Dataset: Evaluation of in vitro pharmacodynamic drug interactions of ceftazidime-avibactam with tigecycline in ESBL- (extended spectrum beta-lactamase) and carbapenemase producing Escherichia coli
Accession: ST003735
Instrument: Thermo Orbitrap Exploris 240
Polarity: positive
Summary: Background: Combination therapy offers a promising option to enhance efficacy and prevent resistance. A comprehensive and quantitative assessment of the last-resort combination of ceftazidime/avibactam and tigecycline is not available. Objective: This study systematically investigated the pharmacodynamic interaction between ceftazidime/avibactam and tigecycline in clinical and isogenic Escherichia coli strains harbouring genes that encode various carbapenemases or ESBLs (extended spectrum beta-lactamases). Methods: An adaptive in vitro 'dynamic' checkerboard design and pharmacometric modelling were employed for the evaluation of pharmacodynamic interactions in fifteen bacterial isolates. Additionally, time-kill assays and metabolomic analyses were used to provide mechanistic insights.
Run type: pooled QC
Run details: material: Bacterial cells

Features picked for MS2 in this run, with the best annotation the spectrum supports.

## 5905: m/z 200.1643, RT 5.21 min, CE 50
strong (>30%): 154.159 [C10H20N+ (loss of CH2O2)] 86.096 [C5H12N+ (loss of C6H10O2)] 71.085 [C5H11+ (loss of C6H11NO2)] 69.070 [C5H9+ (loss of C6H13NO2)]
medium (5-30%): 200.165 [C11H22NO2+ (precursor)] 112.112 [C7H14N+ (loss of C4H8O2)] 99.055 98.096 [C6H12N+ (loss of C5H10O2)] 88.039 [C3H6NO2+ (loss of C8H16)] 84.081 [C5H10N+ (loss of C6H12O2)] 70.065 [C4H8N+ (loss of C7H14O2)] 56.049 [C3H6N+ (loss of C8H16O2)]
C11H22NO2+; most likely C11H21NO2 as [M+H]+. No structure assigned. (p = 0.75)

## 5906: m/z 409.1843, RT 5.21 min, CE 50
strong (>30%): 409.183 [C17H30KN4O5+ (precursor)] 301.155 [C17H21N2O3+ (loss of H9KN2O2)] 283.973 121.085 [C5H13O3+] 120.081 [C8H10N+] 110.071 [C5H8N3+] 86.097 [C5H12N+]
C17H30KN4O5+; most likely C17H30N4O5 as [M+K]+. No structure assigned. This ion alone may not settle the call. (p = 0.91)

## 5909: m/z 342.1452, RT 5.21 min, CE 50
strong (>30%): 342.145 [C13H25N3NaO4S+ (precursor)] 126.035 [C4H9NNaS+] 86.096 [C5H12N+] 70.065 [C4H8N+]
medium (5-30%): 286.267 271.945 211.104 [C8H16N2NaO3+ (loss of C5H9NOS)] 183.149 [C10H19N2O+ (loss of C3H6NNaO3S)] 98.096 [C6H12N+] 98.022 [C2H5NNaO2+] 72.081 [C4H10N+] 54.056
C13H25N3NaO4S+; most likely C13H25N3O4S as [M+Na]+. No structure assigned. This ion alone may not settle the call. (p = 0.93)

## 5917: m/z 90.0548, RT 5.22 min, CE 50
strong (>30%): 44.049 [C2H6N+ (loss of CH2O2)]
The ion is C3H8NO2+. Class: Carboxylic acids and derivatives. May be an in-source fragment. (p = 1.00)

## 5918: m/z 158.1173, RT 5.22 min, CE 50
strong (>30%): 112.112 [C7H14N+ (loss of CH2O2)] 56.049 [C3H6N+ (loss of C5H10O2)]
medium (5-30%): 158.117 [C8H16NO2+ (precursor)] 102.055 86.096 71.085 70.065 [C4H8N+ (loss of C4H8O2)] 69.070 [C5H9+ (loss of C3H7NO2)] 44.049 [C2H6N+ (loss of C6H10O2)] 43.054 41.039 [C3H5+ (loss of C5H11NO2)]
weak (<5%): 83.085 [C6H11+ (loss of C2H5NO2)]
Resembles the [M+H]+ spectrum of Azepane-2-carboxylic acid (O=C(O)C1CCCCCN1, m/z 144.1019); the precursor differs by +CH2. (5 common, 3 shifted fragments) Ion C8H16NO2+, neutral C8H15NO2. Reads as one more CH2 (methylated form or homolog). Treat the relationship as a lead only.
